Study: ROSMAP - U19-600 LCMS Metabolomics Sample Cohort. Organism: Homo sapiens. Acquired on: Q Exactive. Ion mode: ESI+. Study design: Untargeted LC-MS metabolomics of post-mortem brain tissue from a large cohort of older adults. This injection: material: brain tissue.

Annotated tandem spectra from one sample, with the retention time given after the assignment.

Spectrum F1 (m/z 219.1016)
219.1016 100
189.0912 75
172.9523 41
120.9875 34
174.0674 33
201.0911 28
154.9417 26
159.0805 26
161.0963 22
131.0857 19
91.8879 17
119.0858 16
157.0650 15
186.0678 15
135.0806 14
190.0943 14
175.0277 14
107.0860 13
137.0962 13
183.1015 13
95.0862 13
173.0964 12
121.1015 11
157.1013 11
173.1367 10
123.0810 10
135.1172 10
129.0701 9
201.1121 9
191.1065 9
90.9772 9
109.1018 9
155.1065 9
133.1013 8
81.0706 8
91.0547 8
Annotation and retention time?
Composition C13H15O3+; not identified further. Elutes at 2.7 min.
Annotated peaks: 219.1016 = C13H15O3+ (precursor); 201.0911 = C13H13O2+ (loss of H2O); 191.1065 = C12H15O2+ (loss of CO); 189.0912 = C12H13O2+ (loss of CH2O); 186.0678 = C12H10O2+•; 174.0674 = C11H10O2+•; 173.0964 = C12H13O+ (loss of CH2O2); 161.0963 = C11H13O+ (loss of C2H2O2); 159.0805 = C11H11O+ (loss of C2H4O2); 157.1013 = C12H13+ (loss of CH2O3); 157.0650 = C11H9O+ (loss of C2H6O2); 137.0962 = C9H13O+ (loss of C4H2O2); 135.1172 = C10H15+ (loss of C3O3); 135.0806 = C9H11O+ (loss of C4H4O2); 133.1013 = C10H13+ (loss of C3H2O3); 131.0857 = C10H11+ (loss of C3H4O3); 129.0701 = C10H9+ (loss of C3H6O3); 123.0810 = C8H11O+ (loss of C5H4O2); 121.1015 = C9H13+ (loss of C4H2O3); 119.0858 = C9H11+; 107.0860 = C8H11+; 95.0862 = C7H11+; 91.0547 = C7H7+; 81.0706 = C6H9+

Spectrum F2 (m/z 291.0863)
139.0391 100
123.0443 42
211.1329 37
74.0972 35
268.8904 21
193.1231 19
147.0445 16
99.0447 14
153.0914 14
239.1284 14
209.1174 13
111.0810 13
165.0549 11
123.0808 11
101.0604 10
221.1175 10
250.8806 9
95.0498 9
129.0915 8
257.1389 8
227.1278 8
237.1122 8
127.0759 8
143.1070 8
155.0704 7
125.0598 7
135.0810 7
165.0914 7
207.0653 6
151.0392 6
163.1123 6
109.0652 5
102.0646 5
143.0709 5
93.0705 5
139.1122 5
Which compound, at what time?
Composition C15H15O6+; not identified further. Class: Flavonoids. Elutes at 2.1 min.
Annotated peaks: 207.0653 = C11H11O4+ (loss of C4H4O2); 165.0549 = C9H9O3+; 155.0704 = C8H11O3+; 151.0392 = C8H7O3+; 147.0445 = C9H7O2+; 143.0709 = C7H11O3+; 139.0391 = C7H7O3+; 135.0810 = C9H11O+; 127.0759 = C7H11O2+; 125.0598 = C7H9O2+; 123.0808 = C8H11O+; 123.0443 = C7H7O2+; 111.0810 = C7H11O+; 109.0652 = C7H9O+; 101.0604 = C5H9O2+; 99.0447 = C5H7O2+; 95.0498 = C6H7O+; 93.0705 = C7H9+
Candidates for C15H14O6 [M+H]+, with the chance of each: epicatechin, Oc1cc(O)c2c(c1)OC(c1ccc(O)c(O)c1)C(O)C2: 0.34; Robinetinidol, Oc1ccc2c(c1)OC(c1cc(O)c(O)c(O)c1)C(O)C2: 0.04; none of these: 0.62

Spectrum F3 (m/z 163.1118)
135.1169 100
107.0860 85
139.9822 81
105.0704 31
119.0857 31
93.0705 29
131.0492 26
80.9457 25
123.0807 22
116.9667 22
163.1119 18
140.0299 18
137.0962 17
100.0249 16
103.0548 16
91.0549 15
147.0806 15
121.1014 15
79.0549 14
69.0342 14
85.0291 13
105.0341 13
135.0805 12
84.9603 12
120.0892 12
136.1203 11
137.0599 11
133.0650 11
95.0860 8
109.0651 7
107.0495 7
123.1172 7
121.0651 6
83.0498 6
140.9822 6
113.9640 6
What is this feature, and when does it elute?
Composition C11H15O+; not identified further. May be an in-source fragment. Elutes at 2.4 min.
Annotated peaks: 163.1119 = C11H15O+ (precursor); 147.0806 = C10H11O+ (loss of CH4); 137.0962 = C9H13O+ (loss of C2H2); 135.1169 = C10H15+ (loss of CO); 135.0805 = C9H11O+ (loss of C2H4); 133.0650 = C9H9O+ (loss of C2H6); 123.0807 = C8H11O+ (loss of C3H4); 121.1014 = C9H13+ (loss of C2H2O); 121.0651 = C8H9O+ (loss of C3H6); 119.0857 = C9H11+ (loss of C2H4O); 109.0651 = C7H9O+ (loss of C4H6); 107.0860 = C8H11+ (loss of C3H4O); 107.0495 = C7H7O+ (loss of C4H8); 105.0704 = C8H9+ (loss of C3H6O); 105.0341 = C7H5O+ (loss of C4H10); 103.0548 = C8H7+ (loss of C3H8O); 95.0860 = C7H11+ (loss of C4H4O); 93.0705 = C7H9+ (loss of C4H6O); 91.0549 = C7H7+ (loss of C4H8O); 83.0498 = C5H7O+ (loss of C6H8); 79.0549 = C6H7+ (loss of C5H8O); 69.0342 = C4H5O+ (loss of C7H10)

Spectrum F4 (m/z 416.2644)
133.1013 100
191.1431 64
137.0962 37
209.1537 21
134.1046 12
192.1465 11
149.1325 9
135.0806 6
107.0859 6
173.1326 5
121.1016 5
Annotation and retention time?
Likely formula C21H34O7 ([M+NH4]+, ion C21H38NO7+). Elutes at 2.9 min.
Annotated peaks: 209.1537 = C13H21O2+; 191.1431 = C13H19O+; 173.1326 = C13H17+; 149.1325 = C11H17+; 137.0962 = C9H13O+; 135.0806 = C9H11O+; 133.1013 = C10H13+; 121.1016 = C9H13+; 107.0859 = C8H11+

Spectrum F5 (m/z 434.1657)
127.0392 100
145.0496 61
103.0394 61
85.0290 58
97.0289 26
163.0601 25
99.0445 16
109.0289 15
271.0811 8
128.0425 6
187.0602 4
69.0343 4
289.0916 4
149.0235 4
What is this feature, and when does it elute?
Likely formula C18H24O11 ([M+NH4]+, ion C18H28NO11+). Class: Saccharolipids. Elutes at 1.9 min.
Annotated peaks: 187.0602 = C8H11O5+; 163.0601 = C6H11O5+; 149.0235 = C8H5O3+; 145.0496 = C6H9O4+; 127.0392 = C6H7O3+; 109.0289 = C6H5O2+; 103.0394 = C4H7O3+; 99.0445 = C5H7O2+; 97.0289 = C5H5O2+; 85.0290 = C4H5O2+; 69.0343 = C4H5O+
Candidates for C18H24O11 [M+NH4]+, with the chance of each: CC(O)(CC(=O)O)CC(=O)OCC1OC(Oc2ccc(O)cc2)C(O)C(O)C1O (in silico): 0.15; Cc1c(OC2OC(COC(=O)CC(C)(O)CC(=O)O)CC(O)C2O)occc1=O: 0.07; none of these: 0.78

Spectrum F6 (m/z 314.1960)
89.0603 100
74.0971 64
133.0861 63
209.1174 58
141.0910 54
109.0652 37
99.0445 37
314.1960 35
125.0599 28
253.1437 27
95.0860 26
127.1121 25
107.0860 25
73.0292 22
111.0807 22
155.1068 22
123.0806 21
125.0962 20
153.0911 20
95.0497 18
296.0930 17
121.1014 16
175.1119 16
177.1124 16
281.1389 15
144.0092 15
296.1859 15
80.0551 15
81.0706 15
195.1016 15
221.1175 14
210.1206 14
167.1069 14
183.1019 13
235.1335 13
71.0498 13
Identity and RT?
Best ion formula, uncertain: C16H28NO5+. Elutes at 2.8 min.
Annotated peaks: 314.1960 = C16H28NO5+ (precursor); 296.1859 = C16H26NO4+ (loss of H2O); 253.1437 = C14H21O4+ (loss of C2H7NO); 235.1335 = C14H19O3+ (loss of C2H9NO2); 221.1175 = C13H17O3+ (loss of C3H11NO2); 209.1174 = C12H17O3+; 195.1016 = C11H15O3+; 183.1019 = C10H15O3+; 177.1124 = C8H17O4+; 167.1069 = C10H15O2+; 155.1068 = C9H15O2+; 153.0911 = C9H13O2+; 141.0910 = C8H13O2+; 133.0861 = C6H13O3+; 127.1121 = C8H15O+; 125.0962 = C8H13O+; 125.0599 = C7H9O2+; 123.0806 = C8H11O+; 121.1014 = C9H13+; 111.0807 = C7H11O+; 109.0652 = C7H9O+; 107.0860 = C8H11+; 99.0445 = C5H7O2+; 95.0860 = C7H11+; 95.0497 = C6H7O+; 89.0603 = C4H9O2+; 81.0706 = C6H9+; 73.0292 = C3H5O2+; 71.0498 = C4H7O+

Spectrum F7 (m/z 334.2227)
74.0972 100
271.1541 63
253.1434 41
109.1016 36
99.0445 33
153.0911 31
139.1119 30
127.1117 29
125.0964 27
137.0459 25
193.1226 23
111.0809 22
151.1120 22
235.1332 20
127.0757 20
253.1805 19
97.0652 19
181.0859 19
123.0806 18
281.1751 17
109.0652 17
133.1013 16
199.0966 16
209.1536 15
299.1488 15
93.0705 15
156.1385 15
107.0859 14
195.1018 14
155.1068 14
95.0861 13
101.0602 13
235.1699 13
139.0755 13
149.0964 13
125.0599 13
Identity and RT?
Composition C16H32NO6+; not identified further. Elutes at 2.7 min.
Annotated peaks: 281.1751 = C16H25O4+ (loss of 2 H2O + NH3); 271.1541 = C14H23O5+ (loss of C2H9NO); 253.1805 = C15H25O3+ (loss of CH7NO3); 253.1434 = C14H21O4+ (loss of C2H11NO2); 235.1699 = C15H23O2+ (loss of CH9NO4); 235.1332 = C14H19O3+ (loss of C2H13NO3); 209.1536 = C13H21O2+; 181.0859 = C10H13O3+; 156.1385 = C9H18NO+; 155.1068 = C9H15O2+; 153.0911 = C9H13O2+; 151.1120 = C10H15O+; 149.0964 = C10H13O+; 139.1119 = C9H15O+; 139.0755 = C8H11O2+; 133.1013 = C10H13+; 127.1117 = C8H15O+; 127.0757 = C7H11O2+; 125.0964 = C8H13O+; 125.0599 = C7H9O2+; 123.0806 = C8H11O+; 111.0809 = C7H11O+; 109.1016 = C8H13+; 109.0652 = C7H9O+; 107.0859 = C8H11+; 101.0602 = C5H9O2+; 99.0445 = C5H7O2+; 97.0652 = C6H9O+; 95.0861 = C7H11+; 93.0705 = C7H9+

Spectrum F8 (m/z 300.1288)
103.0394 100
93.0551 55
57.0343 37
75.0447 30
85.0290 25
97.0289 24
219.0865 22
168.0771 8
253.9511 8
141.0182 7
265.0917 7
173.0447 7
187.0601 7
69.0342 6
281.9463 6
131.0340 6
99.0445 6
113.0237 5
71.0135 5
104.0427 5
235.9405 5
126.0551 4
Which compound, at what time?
Likely formula C10H18O9 ([M+NH4]+, ion C10H22NO9+). Elutes at 0.3 min.
Annotated peaks: 265.0917 = C10H17O8+ (loss of H2O + NH3); 219.0865 = C9H15O6+ (loss of CH7NO3); 187.0601 = C8H11O5+; 173.0447 = C7H9O5+; 141.0182 = C6H5O4+; 131.0340 = C5H7O4+; 113.0237 = C5H5O3+; 103.0394 = C4H7O3+; 99.0445 = C5H7O2+; 97.0289 = C5H5O2+; 93.0551 = C3H9O3+; 85.0290 = C4H5O2+; 75.0447 = C3H7O2+; 71.0135 = C3H3O2+; 69.0342 = C4H5O+; 57.0343 = C3H5O+

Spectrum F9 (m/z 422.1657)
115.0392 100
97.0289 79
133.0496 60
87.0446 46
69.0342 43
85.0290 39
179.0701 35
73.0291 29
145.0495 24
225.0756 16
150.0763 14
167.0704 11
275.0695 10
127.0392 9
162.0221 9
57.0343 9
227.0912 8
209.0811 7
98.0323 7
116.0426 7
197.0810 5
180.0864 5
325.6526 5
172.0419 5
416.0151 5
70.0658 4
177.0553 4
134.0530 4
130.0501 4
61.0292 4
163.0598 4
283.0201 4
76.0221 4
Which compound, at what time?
Likely formula C17H24O11 ([M+NH4]+, ion C17H28NO11+). Class: Organooxygen compounds. Elutes at 0.4 min.
Annotated peaks: 227.0912 = C11H15O5+; 225.0756 = C11H13O5+; 209.0811 = C11H13O4+; 197.0810 = C10H13O4+; 180.0864 = C6H14NO5+; 179.0701 = C10H11O3+; 177.0553 = C10H9O3+; 167.0704 = C9H11O3+; 163.0598 = C6H11O5+; 150.0763 = C5H12NO4+; 145.0495 = C6H9O4+; 133.0496 = C5H9O4+; 127.0392 = C6H7O3+; 115.0392 = C5H7O3+; 97.0289 = C5H5O2+; 87.0446 = C4H7O2+; 85.0290 = C4H5O2+; 73.0291 = C3H5O2+; 69.0342 = C4H5O+; 61.0292 = C2H5O2+; 57.0343 = C3H5O+
Candidates for C17H24O11 [M+NH4]+, with the chance of each: OCC1(O)COC(OCC2OC(Oc3ccc(O)cc3)C(O)C(O)C2O)C1O: 0.48; OCC1OC(Oc2ccc(O)cc2)C(OC2OCC(O)(CO)C2O)C(O)C1O: 0.09; OCC1(O)COC(OCC2OC(Oc3ccccc3O)C(O)C(O)C2O)C1O: 0.08; none of these: 0.35

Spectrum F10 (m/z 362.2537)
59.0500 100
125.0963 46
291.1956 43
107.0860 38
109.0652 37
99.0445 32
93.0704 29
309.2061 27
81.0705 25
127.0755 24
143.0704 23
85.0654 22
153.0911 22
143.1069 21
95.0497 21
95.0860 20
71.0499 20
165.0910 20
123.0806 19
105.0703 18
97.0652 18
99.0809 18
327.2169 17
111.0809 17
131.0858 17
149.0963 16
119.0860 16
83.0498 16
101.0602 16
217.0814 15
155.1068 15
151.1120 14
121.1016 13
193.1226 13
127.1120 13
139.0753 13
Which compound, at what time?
Likely formula C18H32O6 ([M+NH4]+, ion C18H36NO6+). Elutes at 3.2 min.
Annotated peaks: 327.2169 = C18H31O5+ (loss of H2O + NH3); 309.2061 = C18H29O4+ (loss of 2 H2O + NH3); 291.1956 = C18H27O3+ (loss of H9NO3); 193.1226 = C12H17O2+; 165.0910 = C10H13O2+; 155.1068 = C9H15O2+; 153.0911 = C9H13O2+; 151.1120 = C10H15O+; 149.0963 = C10H13O+; 143.1069 = C8H15O2+; 143.0704 = C7H11O3+; 139.0753 = C8H11O2+; 131.0858 = C10H11+; 127.1120 = C8H15O+; 127.0755 = C7H11O2+; 125.0963 = C8H13O+; 123.0806 = C8H11O+; 121.1016 = C9H13+; 119.0860 = C9H11+; 111.0809 = C7H11O+; 109.0652 = C7H9O+; 107.0860 = C8H11+; 105.0703 = C8H9+; 101.0602 = C5H9O2+; 99.0809 = C6H11O+; 99.0445 = C5H7O2+; 97.0652 = C6H9O+; 95.0860 = C7H11+; 95.0497 = C6H7O+; 93.0704 = C7H9+; 85.0654 = C5H9O+; 83.0498 = C5H7O+; 81.0705 = C6H9+; 71.0499 = C4H7O+; 59.0500 = C3H7O+
Candidates for C18H32O6 [M+NH4]+, with the chance of each: delta14-10-PhytoF, CCC(O)C=CC1OC(C(O)CCCCCCCC(=O)O)CC1O: 0.06; delta14-9-PhytoF, CCC(O)C=CC(O)C1CC(O)C(CCCCCCCC(=O)O)O1: 0.05; FA 18:2+4O, CCC(O)C1CC(O)C(C=CC(O)CCCCCCCC(=O)O)O1: 0.04; none of these: 0.85

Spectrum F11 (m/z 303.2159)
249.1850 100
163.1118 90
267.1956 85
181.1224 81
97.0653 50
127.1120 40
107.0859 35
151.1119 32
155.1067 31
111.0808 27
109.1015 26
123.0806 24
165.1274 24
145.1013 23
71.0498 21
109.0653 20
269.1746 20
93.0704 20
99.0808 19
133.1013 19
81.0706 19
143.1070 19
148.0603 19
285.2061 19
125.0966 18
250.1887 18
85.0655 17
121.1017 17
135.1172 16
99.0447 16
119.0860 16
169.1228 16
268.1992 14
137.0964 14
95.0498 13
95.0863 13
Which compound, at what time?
Likely formula C16H30O5 ([M+H]+, ion C16H31O5+). Elutes at 3.1 min.
Annotated peaks: 285.2061 = C16H29O4+ (loss of H2O); 269.1746 = C15H25O4+ (loss of CH6O); 267.1956 = C16H27O3+ (loss of 2 H2O); 249.1850 = C16H25O2+ (loss of 3 H2O); 169.1228 = C10H17O2+; 165.1274 = C11H17O+; 163.1118 = C11H15O+; 155.1067 = C9H15O2+; 151.1119 = C10H15O+; 145.1013 = C11H13+; 143.1070 = C8H15O2+; 137.0964 = C9H13O+; 135.1172 = C10H15+; 133.1013 = C10H13+; 127.1120 = C8H15O+; 125.0966 = C8H13O+; 123.0806 = C8H11O+; 121.1017 = C9H13+; 119.0860 = C9H11+; 111.0808 = C7H11O+; 109.1015 = C8H13+; 109.0653 = C7H9O+; 107.0859 = C8H11+; 99.0808 = C6H11O+; 99.0447 = C5H7O2+; 97.0653 = C6H9O+; 95.0863 = C7H11+; 95.0498 = C6H7O+; 93.0704 = C7H9+; 85.0655 = C5H9O+; 81.0706 = C6H9+; 71.0498 = C4H7O+

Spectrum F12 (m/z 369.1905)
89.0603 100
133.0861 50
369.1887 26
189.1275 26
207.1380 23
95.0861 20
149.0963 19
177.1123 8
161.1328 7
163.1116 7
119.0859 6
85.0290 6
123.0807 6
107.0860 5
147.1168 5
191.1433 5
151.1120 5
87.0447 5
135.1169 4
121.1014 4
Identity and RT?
Best ion formula, uncertain: C19H29O7+. This ion alone may not settle the call. Elutes at 2.4 min.
Annotated peaks: 369.1887 = C19H29O7+ (precursor); 207.1380 = C13H19O2+; 191.1433 = C13H19O+; 189.1275 = C13H17O+; 177.1123 = C8H17O4+; 163.1116 = C11H15O+; 161.1328 = C12H17+; 151.1120 = C10H15O+; 149.0963 = C10H13O+; 147.1168 = C11H15+; 135.1169 = C10H15+; 133.0861 = C6H13O3+; 123.0807 = C8H11O+; 121.1014 = C9H13+; 119.0859 = C9H11+; 107.0860 = C8H11+; 95.0861 = C7H11+; 89.0603 = C4H9O2+; 87.0447 = C4H7O2+; 85.0290 = C4H5O2+

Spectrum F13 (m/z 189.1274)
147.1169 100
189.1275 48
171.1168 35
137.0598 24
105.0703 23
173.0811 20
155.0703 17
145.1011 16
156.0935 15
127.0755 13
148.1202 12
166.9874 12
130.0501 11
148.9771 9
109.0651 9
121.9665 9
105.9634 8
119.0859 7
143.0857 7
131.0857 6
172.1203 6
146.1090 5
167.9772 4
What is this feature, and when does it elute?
Composition C13H17O+; not identified further. Elutes at 1.2 min.
Annotated peaks: 189.1275 = C13H17O+ (precursor); 171.1168 = C13H15+ (loss of H2O); 156.0935 = C12H12+•; 147.1169 = C11H15+ (loss of C2H2O); 145.1011 = C11H13+ (loss of C2H4O); 143.0857 = C11H11+ (loss of C2H6O); 131.0857 = C10H11+ (loss of C3H6O); 119.0859 = C9H11+ (loss of C4H6O); 109.0651 = C7H9O+ (loss of C6H8); 105.0703 = C8H9+ (loss of C5H8O)

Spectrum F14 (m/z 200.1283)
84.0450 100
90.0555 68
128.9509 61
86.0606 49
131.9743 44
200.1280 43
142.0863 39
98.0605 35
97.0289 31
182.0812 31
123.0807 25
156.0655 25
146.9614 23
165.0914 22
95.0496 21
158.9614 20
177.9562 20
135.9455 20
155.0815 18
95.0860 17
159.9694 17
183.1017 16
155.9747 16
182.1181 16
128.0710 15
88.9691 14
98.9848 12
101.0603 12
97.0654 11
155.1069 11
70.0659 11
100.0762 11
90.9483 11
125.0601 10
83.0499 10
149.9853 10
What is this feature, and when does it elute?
Composition C10H18NO3+; not identified further. Elutes at 0.4 min.
Annotated peaks: 200.1280 = C10H18NO3+ (precursor); 183.1017 = C10H15O3+ (loss of NH3); 182.1181 = C10H16NO2+ (loss of H2O); 165.0914 = C10H13O2+ (loss of H2O + NH3); 156.0655 = C7H10NO3+ (loss of C3H8); 155.1069 = C9H15O2+ (loss of CH3NO); 142.0863 = C7H12NO2+ (loss of C3H6O); 128.0710 = C6H10NO2+ (loss of C4H8O); 125.0601 = C7H9O2+ (loss of C3H9NO); 123.0807 = C8H11O+ (loss of C2H7NO2); 101.0603 = C5H9O2+ (loss of C5H9NO); 100.0762 = C5H10NO+; 98.0605 = C5H8NO+; 97.0654 = C6H9O+; 97.0289 = C5H5O2+; 95.0860 = C7H11+; 95.0496 = C6H7O+; 90.0555 = C3H8NO2+; 86.0606 = C4H8NO+; 84.0450 = C4H6NO+; 83.0499 = C5H7O+; 70.0659 = C4H8N+

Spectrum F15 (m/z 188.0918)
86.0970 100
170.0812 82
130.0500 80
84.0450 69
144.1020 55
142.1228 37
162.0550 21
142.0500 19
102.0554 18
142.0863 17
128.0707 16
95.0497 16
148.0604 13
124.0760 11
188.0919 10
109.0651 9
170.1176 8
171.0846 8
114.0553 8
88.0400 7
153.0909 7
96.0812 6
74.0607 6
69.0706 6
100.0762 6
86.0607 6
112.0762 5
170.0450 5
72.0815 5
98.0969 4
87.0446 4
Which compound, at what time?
Composition C8H14NO4+; not identified further. Class: Carboxylic acids and derivatives. Elutes at 0.4 min.
Annotated peaks: 188.0919 = C8H14NO4+ (precursor); 170.0812 = C8H12NO3+ (loss of H2O); 148.0604 = C5H10NO4+ (loss of C3H4); 144.1020 = C7H14NO2+ (loss of CO2); 142.0863 = C7H12NO2+ (loss of CH2O2); 142.0500 = C6H8NO3+ (loss of C2H6O); 130.0500 = C5H8NO3+ (loss of C3H6O); 128.0707 = C6H10NO2+ (loss of C2H4O2); 124.0760 = C7H10NO+ (loss of CH2O2 + H2O); 114.0553 = C5H8NO2+ (loss of C3H6O2); 112.0762 = C6H10NO+ (loss of C2H4O3); 109.0651 = C7H9O+ (loss of CH5NO3); 102.0554 = C4H8NO2+ (loss of C4H6O2); 100.0762 = C5H10NO+ (loss of C3H4O3); 98.0969 = C6H12N+ (loss of C2H2O4); 96.0812 = C6H10N+ (loss of C2H4O4); 95.0497 = C6H7O+ (loss of C2H7NO3); 88.0400 = C3H6NO2+; 87.0446 = C4H7O2+; 86.0970 = C5H12N+; 86.0607 = C4H8NO+; 84.0450 = C4H6NO+; 74.0607 = C3H8NO+; 72.0815 = C4H10N+; 69.0706 = C5H9+

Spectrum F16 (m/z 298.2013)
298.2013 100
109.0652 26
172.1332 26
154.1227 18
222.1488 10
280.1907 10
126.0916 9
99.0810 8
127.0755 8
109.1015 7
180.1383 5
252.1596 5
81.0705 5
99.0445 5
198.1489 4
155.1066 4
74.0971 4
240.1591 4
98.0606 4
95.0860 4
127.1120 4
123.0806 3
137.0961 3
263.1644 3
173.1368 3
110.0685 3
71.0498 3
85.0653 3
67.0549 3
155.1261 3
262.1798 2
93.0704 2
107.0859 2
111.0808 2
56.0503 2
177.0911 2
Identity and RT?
Composition C16H28NO4+; not identified further. Elutes at 3.6 min.
Annotated peaks: 298.2013 = C16H28NO4+ (precursor); 280.1907 = C16H26NO3+ (loss of H2O); 263.1644 = C16H23O3+ (loss of H2O + NH3); 252.1596 = C14H22NO3+ (loss of C2H6O); 222.1488 = C13H20NO2+ (loss of C3H8O2); 198.1489 = C11H20NO2+; 180.1383 = C11H18NO+; 172.1332 = C9H18NO2+; 155.1066 = C9H15O2+; 154.1227 = C9H16NO+; 137.0961 = C9H13O+; 127.1120 = C8H15O+; 127.0755 = C7H11O2+; 126.0916 = C7H12NO+; 123.0806 = C8H11O+; 111.0808 = C7H11O+; 109.1015 = C8H13+; 109.0652 = C7H9O+; 107.0859 = C8H11+; 99.0810 = C6H11O+; 99.0445 = C5H7O2+; 98.0606 = C5H8NO+; 95.0860 = C7H11+; 93.0704 = C7H9+; 85.0653 = C5H9O+; 81.0705 = C6H9+; 74.0971 = C4H12N+; 71.0498 = C4H7O+; 67.0549 = C5H7+; 56.0503 = C3H6N+
